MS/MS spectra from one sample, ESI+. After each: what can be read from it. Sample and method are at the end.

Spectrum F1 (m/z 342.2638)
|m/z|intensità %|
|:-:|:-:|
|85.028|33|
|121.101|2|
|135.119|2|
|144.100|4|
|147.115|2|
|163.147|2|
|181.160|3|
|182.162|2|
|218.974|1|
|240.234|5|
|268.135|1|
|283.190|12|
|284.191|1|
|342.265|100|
CAR 12:1, C19H35NO4, [M+H]+; acylcarnitine by its class-specific fragments. Retention 356 s.
Peak formulas, by exact mass: 85.028: C4H5O2+ | 121.101: C9H13+ | 163.147: C12H19+ (C7H17NO4 lost) | 283.190: C16H27O4+ (C3H9N lost) | 342.265: precursor

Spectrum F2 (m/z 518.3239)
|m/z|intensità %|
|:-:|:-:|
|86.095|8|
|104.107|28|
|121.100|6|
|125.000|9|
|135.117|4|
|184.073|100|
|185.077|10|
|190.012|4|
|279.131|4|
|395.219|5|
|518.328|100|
LPC 18:3, C26H48NO7P, [M+H]+; lysophosphatidylcholine by its class-specific fragments. Retention 367 s.
Peak formulas, by exact mass: 86.095: C5H12N+ | 104.107: C5H14NO+ | 121.100: C9H13+ | 125.000: C2H6O4P+ | 135.117: C10H15+ | 184.073: C5H15NO4P+ | 395.219: C18H36O7P+ (C8H13N lost) | 518.328: precursor

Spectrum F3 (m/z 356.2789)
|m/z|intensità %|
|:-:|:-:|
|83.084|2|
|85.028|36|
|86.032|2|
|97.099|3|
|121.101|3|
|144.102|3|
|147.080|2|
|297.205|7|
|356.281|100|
acylcarnitine; CAR 13:1; C20H37NO4; [M+H]+. Retention 384 s.
Peak formulas, by exact mass: 83.084: C6H11+ | 85.028: C4H5O2+ | 121.101: C9H13+ | 144.102: C7H14NO2+ | 147.080: C10H11O+ | 297.205: C17H29O4+ (C3H9N lost) | 356.281: precursor

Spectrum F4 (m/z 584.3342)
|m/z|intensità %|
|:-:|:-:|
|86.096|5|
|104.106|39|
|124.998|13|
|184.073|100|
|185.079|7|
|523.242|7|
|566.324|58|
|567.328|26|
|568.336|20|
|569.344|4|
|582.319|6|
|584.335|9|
Ion C30H51NO8P+, likely [M+H]+ of C30H50NO8P; structure open. Likely class: Glycerophospholipids. Confidence 0.95. Retention 385 s.
Peak formulas, by exact mass: 86.096: C5H12N+ | 104.106: C5H14NO+ | 184.073: C5H15NO4P+ | 566.324: C30H49NO7P+ (H2O lost) | 584.335: precursor

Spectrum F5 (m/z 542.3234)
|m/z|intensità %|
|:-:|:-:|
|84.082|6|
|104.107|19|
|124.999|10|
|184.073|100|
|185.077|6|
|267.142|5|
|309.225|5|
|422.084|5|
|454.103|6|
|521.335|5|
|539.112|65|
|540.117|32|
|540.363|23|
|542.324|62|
Lipid: LPC 20:5 (C28H48NO7P, [M+H]+). Retention 383 s.
Peak formulas, by exact mass: 104.107: C5H14NO+ | 124.999: C2H6O4P+ | 184.073: C5H15NO4P+ | 542.324: precursor

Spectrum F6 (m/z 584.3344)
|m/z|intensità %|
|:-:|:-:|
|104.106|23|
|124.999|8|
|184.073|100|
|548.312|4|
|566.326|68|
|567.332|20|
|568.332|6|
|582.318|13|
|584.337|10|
Ion C30H51NO8P+, likely [M+H]+ of C30H50NO8P; structure open. Likely class: Glycerophospholipids. Confidence 0.94. Retention 380 s.
Peak formulas, by exact mass: 104.106: C5H14NO+ | 124.999: C2H6O4P+ | 184.073: C5H15NO4P+ | 548.312: C30H47NO6P+ (2 H2O lost) | 584.337: precursor

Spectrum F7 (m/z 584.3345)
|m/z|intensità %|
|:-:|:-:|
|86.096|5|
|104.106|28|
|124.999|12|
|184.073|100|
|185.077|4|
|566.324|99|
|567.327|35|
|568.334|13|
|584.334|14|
Ion C30H51NO8P+, likely [M+H]+ of C30H50NO8P; structure open. Likely class: Glycerophospholipids. Confidence 0.95. Retention 378 s.
Peak formulas, by exact mass: 86.096: C5H12N+ | 104.106: C5H14NO+ | 124.999: C2H6O4P+ | 184.073: C5H15NO4P+ | 566.324: C30H49NO7P+ (H2O lost) | 584.334: precursor

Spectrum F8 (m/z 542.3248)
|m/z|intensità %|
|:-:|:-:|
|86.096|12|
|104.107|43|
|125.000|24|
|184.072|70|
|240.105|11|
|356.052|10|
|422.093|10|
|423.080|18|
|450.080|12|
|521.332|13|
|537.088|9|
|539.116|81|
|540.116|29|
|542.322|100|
Lipid: LPC 20:5 (C28H48NO7P, [M+H]+). Retention 373 s.
Peak formulas, by exact mass: 86.096: C5H12N+ | 104.107: C5H14NO+ | 125.000: C2H6O4P+ | 184.072: C5H15NO4P+ | 542.322: precursor

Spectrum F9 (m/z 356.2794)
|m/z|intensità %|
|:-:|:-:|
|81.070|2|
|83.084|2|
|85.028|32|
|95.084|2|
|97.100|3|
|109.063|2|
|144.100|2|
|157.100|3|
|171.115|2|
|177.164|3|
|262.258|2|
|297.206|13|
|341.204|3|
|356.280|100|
Lipid: CAR 13:1 (C20H37NO4, [M+H]+). Retention 385 s.
Peak formulas, by exact mass: 81.070: C6H9+ | 85.028: C4H5O2+ | 157.100: C12H13+ (C8H25NO4 lost) | 177.164: C13H21+ (C7H17NO4 lost) | 356.280: precursor

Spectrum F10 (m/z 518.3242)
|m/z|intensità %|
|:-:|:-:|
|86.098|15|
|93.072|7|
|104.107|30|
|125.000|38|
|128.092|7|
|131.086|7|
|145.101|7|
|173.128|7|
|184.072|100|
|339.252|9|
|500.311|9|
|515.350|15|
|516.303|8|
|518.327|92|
[M+H]+ of LPC 18:3, C26H48NO7P (rule-based lipid annotation). Retention 349 s.
Peak formulas, by exact mass: 104.107: C5H14NO+ | 125.000: C2H6O4P+ | 131.086: C10H11+ | 145.101: C11H13+ | 184.072: C5H15NO4P+ | 339.252: C20H35O4+ (C6H14NO3P lost) | 500.311: C26H47NO6P+ (H2O lost) | 518.327: precursor

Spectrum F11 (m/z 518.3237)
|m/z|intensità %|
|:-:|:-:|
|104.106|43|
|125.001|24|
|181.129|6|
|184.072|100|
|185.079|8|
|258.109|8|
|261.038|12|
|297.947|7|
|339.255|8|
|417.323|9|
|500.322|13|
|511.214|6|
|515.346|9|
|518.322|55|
lysophosphatidylcholine; LPC 18:3; C26H48NO7P; [M+H]+. Retention 348 s.
Peak formulas, by exact mass: 104.106: C5H14NO+ | 184.072: C9H12O4+• | 185.079: C9H13O4+ | 258.109: C8H21NO6P+ | 518.322: precursor

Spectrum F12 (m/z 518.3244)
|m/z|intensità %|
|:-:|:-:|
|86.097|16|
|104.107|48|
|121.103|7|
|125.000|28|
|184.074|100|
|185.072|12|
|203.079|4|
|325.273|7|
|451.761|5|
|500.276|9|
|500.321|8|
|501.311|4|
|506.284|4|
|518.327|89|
Level 3: LPC 18:3 | C26H48NO7P | [M+H]+. Retention 372 s.
Peak formulas, by exact mass: 86.097: C5H12N+ | 104.107: C5H14NO+ | 125.000: C2H6O4P+ | 184.074: C12H10NO+ | 325.273: C20H37O3+ (C6H12NO4P lost) | 518.327: precursor

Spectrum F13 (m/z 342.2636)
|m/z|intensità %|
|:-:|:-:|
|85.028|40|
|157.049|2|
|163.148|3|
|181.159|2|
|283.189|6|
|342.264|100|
Level 3: CAR 12:1 | C19H35NO4 | [M+H]+. Retention 358 s.
Peak formulas, by exact mass: 85.028: C4H5O2+ | 157.049: C7H9O4+ (C12H27N lost) | 163.148: C12H19+ (C7H17NO4 lost) | 181.159: C12H21O+ (C7H15NO3 lost) | 283.189: C16H27O4+ (C3H9N lost) | 342.264: precursor

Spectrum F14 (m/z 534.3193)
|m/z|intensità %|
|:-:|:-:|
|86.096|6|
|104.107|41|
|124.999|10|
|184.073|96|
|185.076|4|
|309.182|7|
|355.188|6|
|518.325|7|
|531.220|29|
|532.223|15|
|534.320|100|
Ion C26H49NO8P+, likely [M+H]+ of C26H48NO8P; structure open. Likely class: Glycerophospholipids. Confidence 0.97. Retention 381 s.
Peak formulas, by exact mass: 86.096: C5H12N+ | 104.107: C5H14NO+ | 124.999: C2H6O4P+ | 184.073: C5H15NO4P+ | 309.182: C14H30O5P+ | 355.188: C15H32O7P+ (C11H17NO lost) | 534.320: precursor
Structure candidates for C26H48NO8P [M+H]+, most likely first: CCCc1oc(CCCCCCCCC(=O)OCC(O)COP(=O)([O-])OCC[N+](C)(C)C)c(C)c1C (in silico) (6%) | CCCc1oc(CCCCCCCCC(=O)OC(CO)COP(=O)([O-])OCC[N+](C)(C)C)c(C)c1C (in silico) (4%) | none of these (90%)

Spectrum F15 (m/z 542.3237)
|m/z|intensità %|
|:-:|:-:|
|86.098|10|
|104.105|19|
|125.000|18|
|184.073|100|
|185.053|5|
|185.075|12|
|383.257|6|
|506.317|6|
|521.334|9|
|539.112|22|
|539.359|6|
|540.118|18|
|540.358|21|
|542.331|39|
[M+H]+ of LPC 20:5, C28H48NO7P (rule-based lipid annotation). The chain is known only by its carbons and double bonds. Retention 384 s.
Peak formulas, by exact mass: 125.000: C2H6O4P+ | 184.073: C5H15NO4P+ | 383.257: C25H35O3+ (C3H14NO4P lost)

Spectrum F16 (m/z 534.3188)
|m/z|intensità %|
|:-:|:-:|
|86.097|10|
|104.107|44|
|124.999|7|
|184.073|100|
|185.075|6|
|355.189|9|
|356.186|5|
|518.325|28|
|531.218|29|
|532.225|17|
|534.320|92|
Ion C26H49NO8P+, likely [M+H]+ of C26H48NO8P; structure open. Likely class: Glycerophospholipids. Confidence 0.97. Retention 380 s.
Peak formulas, by exact mass: 86.097: C5H12N+ | 104.107: C5H14NO+ | 124.999: C2H6O4P+ | 184.073: C5H15NO4P+ | 534.320: precursor
Structure candidates for C26H48NO8P [M+H]+, most likely first: CCCc1oc(CCCCCCCCC(=O)OCC(O)COP(=O)([O-])OCC[N+](C)(C)C)c(C)c1C (in silico) (6%) | CCCc1oc(CCCCCCCCC(=O)OC(CO)COP(=O)([O-])OCC[N+](C)(C)C)c(C)c1C (in silico) (4%) | none of these (90%)

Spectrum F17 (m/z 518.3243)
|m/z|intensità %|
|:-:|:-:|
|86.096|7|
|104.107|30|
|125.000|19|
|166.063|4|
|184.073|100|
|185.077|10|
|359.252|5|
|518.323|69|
LPC 18:3, C26H48NO7P, [M+H]+; lysophosphatidylcholine by its class-specific fragments. Retention 365 s.
Peak formulas, by exact mass: 86.096: C5H12N+ | 104.107: C5H14NO+ | 125.000: C2H6O4P+ | 166.063: C5H13NO3P+ | 184.073: C5H15NO4P+ | 518.323: precursor

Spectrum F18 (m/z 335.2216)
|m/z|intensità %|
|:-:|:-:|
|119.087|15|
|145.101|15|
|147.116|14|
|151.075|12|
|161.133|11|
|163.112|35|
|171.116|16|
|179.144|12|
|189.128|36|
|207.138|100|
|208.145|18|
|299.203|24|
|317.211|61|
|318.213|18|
Ion formula C20H31O4+; adduct and structure open. Confidence 1.00. Retention 356 s.
Peak formulas, by exact mass: 145.101: C11H13+ (C9H18O4 lost) | 147.116: C11H15+ (C9H16O4 lost) | 151.075: C9H11O2+ (C11H20O2 lost) | 163.112: C11H15O+ (C9H16O3 lost) | 171.116: C13H15+ (C7H16O4 lost) | 189.128: C13H17O+ (C7H14O3 lost) | 207.138: C13H19O2+ (C7H12O2 lost) | 208.145: C13H20O2+• | 317.211: C20H29O3+ (H2O lost)

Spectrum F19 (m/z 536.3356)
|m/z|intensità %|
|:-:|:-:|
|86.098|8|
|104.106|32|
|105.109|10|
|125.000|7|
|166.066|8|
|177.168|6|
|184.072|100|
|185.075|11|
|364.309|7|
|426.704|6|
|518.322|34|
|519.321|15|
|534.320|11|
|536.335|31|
Ion formula C26H51NO8P+; adduct and structure open. Likely class: Glycerophospholipids. Confidence 0.94. Retention 355 s.
Peak formulas, by exact mass: 104.106: C5H14NO+ | 125.000: C2H6O4P+ | 166.066: C12H8N+ | 184.072: C5H15NO4P+ | 518.322: C26H49NO7P+ (H2O lost) | 536.335: precursor

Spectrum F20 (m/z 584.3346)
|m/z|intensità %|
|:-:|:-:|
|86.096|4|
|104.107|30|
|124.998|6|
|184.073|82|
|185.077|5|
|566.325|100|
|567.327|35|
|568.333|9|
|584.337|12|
Ion C30H51NO8P+, likely [M+H]+ of C30H50NO8P; structure open. Likely class: Glycerophospholipids. Confidence 0.95. Retention 379 s.
Peak formulas, by exact mass: 86.096: C5H12N+ | 104.107: C5H14NO+ | 184.073: C5H15NO4P+ | 566.325: C30H49NO7P+ (H2O lost) | 584.337: precursor

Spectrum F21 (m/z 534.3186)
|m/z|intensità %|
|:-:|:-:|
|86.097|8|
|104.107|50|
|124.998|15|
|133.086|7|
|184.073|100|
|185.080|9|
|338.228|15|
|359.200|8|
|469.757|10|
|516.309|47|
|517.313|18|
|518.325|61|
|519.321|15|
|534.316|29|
Ion formula C24H50NNaO8P+; adduct and structure open. Another ion of the same compound would help confirm this. Confidence 0.93. Retention 347 s.
Peak formulas, by exact mass: 86.097: C5H12N+ | 104.107: C5H14NO+ | 133.086: C6H13O3+ | 338.228: C17H33NNaO4+ (C7H17O4P lost) | 534.316: precursor

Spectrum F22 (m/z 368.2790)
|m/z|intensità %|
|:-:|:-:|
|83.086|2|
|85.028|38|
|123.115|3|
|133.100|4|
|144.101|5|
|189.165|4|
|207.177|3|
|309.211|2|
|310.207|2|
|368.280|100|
Ion formula C21H38NO4+; adduct and structure open. Likely class: Fatty Acyls. Confidence 1.00. Retention 385 s.
Peak formulas, by exact mass: 83.086: C6H11+ | 85.028: C4H5O2+ | 133.100: C10H13+ | 144.101: C7H14NO2+ | 368.280: precursor

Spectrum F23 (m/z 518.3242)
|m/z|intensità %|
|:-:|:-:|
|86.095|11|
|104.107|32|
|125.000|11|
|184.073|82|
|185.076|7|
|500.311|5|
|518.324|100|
LPC 18:3, C26H48NO7P, [M+H]+; lysophosphatidylcholine by its class-specific fragments. Retention 366 s.
Peak formulas, by exact mass: 86.095: C5H12N+ | 104.107: C5H14NO+ | 125.000: C2H6O4P+ | 184.073: C5H15NO4P+ | 500.311: C26H47NO6P+ (H2O lost) | 518.324: precursor

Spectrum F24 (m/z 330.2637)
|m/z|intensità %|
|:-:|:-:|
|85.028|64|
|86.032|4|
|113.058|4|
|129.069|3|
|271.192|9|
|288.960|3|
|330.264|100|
Ion formula C18H36NO4+; adduct and structure open. Likely class: Fatty Acyls. Confidence 0.92. Retention 348 s.
Peak formulas, by exact mass: 85.028: C4H5O2+ | 113.058: C6H9O2+ | 129.069: C10H9+ | 330.264: precursor

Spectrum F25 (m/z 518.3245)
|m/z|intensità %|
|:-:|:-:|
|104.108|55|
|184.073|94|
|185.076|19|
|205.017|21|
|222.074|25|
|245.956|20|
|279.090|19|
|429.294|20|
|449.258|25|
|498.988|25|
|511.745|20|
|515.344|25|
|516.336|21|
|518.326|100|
lysophosphatidylcholine; LPC 18:3; C26H48NO7P; [M+H]+. Retention 350 s.
Peak formulas, by exact mass: 184.073: C5H15NO4P+ | 518.326: precursor

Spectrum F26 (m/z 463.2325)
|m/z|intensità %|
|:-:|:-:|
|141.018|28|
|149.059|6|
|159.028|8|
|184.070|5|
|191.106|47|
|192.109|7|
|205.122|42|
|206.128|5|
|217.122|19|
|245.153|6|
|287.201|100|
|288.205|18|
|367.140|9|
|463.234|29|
Ion formula C25H35O8+; adduct and structure open. Confidence 0.98. Retention 380 s.
Peak formulas, by exact mass: 141.018: C6H5O4+ | 149.059: C9H9O2+ | 159.028: C6H7O5+ | 191.106: C12H15O2+ | 205.122: C13H17O2+ | 217.122: C14H17O2+ | 245.153: C16H21O2+ | 287.201: C19H27O2+ (C6H8O6 lost) | 463.234: precursor

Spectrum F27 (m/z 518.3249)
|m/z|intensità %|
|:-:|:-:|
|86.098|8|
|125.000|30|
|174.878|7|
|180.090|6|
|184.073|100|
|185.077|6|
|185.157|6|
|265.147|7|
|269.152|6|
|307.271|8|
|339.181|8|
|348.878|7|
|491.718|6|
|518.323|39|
Level 3: LPC 18:3 | C26H48NO7P | [M+H]+. Retention 359 s.
Peak formulas, by exact mass: 125.000: C2H6O4P+ | 184.073: C5H15NO4P+ | 269.152: C18H21O2+ | 518.323: precursor

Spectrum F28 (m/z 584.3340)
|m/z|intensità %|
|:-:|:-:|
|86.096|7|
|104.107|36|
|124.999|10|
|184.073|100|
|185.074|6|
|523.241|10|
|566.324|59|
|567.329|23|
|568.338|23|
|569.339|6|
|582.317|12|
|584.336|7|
Ion C30H51NO8P+, likely [M+H]+ of C30H50NO8P; structure open. Likely class: Glycerophospholipids. Confidence 0.95. Retention 384 s.
Peak formulas, by exact mass: 86.096: C5H12N+ | 104.107: C5H14NO+ | 124.999: C2H6O4P+ | 184.073: C5H15NO4P+ | 566.324: C30H49NO7P+ (H2O lost) | 584.336: precursor

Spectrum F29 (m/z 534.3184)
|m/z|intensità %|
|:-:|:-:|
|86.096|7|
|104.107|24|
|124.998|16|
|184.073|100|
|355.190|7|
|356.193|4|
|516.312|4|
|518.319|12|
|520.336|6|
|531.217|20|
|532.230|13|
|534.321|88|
Ion C26H49NO8P+, likely [M+H]+ of C26H48NO8P; structure open. Likely class: Glycerophospholipids. Confidence 0.94. Retention 383 s.
Peak formulas, by exact mass: 86.096: C5H12N+ | 104.107: C5H14NO+ | 184.073: C5H15NO4P+ | 534.321: precursor
Structure candidates for C26H48NO8P [M+H]+, most likely first: CCCc1oc(CCCCCCCCC(=O)OCC(O)COP(=O)([O-])OCC[N+](C)(C)C)c(C)c1C (in silico) (6%) | CCCc1oc(CCCCCCCCC(=O)OC(CO)COP(=O)([O-])OCC[N+](C)(C)C)c(C)c1C (in silico) (4%) | none of these (90%)

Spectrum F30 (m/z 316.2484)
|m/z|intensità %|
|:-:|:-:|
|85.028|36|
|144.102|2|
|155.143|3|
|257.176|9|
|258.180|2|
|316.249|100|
Ion formula C17H34NO4+; adduct and structure open. Likely class: Fatty Acyls. Confidence 1.00. Retention 332 s.
Peak formulas, by exact mass: 85.028: C4H5O2+ | 144.102: C7H14NO2+ (C10H20O2 lost) | 155.143: C10H19O+ (C7H15NO3 lost) | 316.249: precursor

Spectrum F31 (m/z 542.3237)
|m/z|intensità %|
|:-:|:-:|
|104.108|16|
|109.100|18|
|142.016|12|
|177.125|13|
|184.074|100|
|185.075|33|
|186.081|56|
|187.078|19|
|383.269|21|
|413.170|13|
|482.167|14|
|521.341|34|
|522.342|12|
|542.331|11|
lysophosphatidylcholine; LPC 20:5; C28H48NO7P; [M+H]+. Double-bond position and branching are not determined. Retention 364 s.
Peak formulas, by exact mass: 104.108: C5H14NO+ | 109.100: C8H13+ | 383.269: C22H40O3P+ (C6H9NO4 lost) | 413.170: C20H30O7P+ (C8H19N lost)

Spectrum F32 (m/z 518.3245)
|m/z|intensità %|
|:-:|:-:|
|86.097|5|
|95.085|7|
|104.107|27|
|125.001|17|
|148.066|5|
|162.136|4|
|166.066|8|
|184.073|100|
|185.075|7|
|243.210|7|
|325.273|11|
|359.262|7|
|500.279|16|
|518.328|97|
Lipid: LPC 18:3 (C26H48NO7P, [M+H]+). Retention 370 s.
Peak formulas, by exact mass: 86.097: C5H12N+ | 95.085: C7H11+ | 104.107: C5H14NO+ | 184.073: C5H15NO4P+ | 243.210: C18H27+ | 325.273: C20H37O3+ (C6H12NO4P lost) | 518.328: precursor

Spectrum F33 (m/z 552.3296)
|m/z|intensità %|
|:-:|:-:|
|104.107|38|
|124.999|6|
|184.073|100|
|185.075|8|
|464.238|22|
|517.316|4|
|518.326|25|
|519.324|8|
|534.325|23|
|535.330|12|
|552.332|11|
Ion C26H51NO9P+, likely [M+H]+ of C26H50NO9P; structure open. Likely class: Glycerophospholipids. Confidence 0.95. Retention 377 s.
Peak formulas, by exact mass: 104.107: C5H14NO+ | 124.999: C2H6O4P+ | 184.073: C5H15NO4P+ | 464.238: C21H39NO8P+ (C5H12O lost) | 552.332: precursor

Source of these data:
Source: Homo sapiens
Instrument: maXis 4G
Preparation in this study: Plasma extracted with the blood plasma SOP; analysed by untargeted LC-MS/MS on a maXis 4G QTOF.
Clinical group: healthy
Material: blood plasma
Dataset: Nobel twin study blood plasma
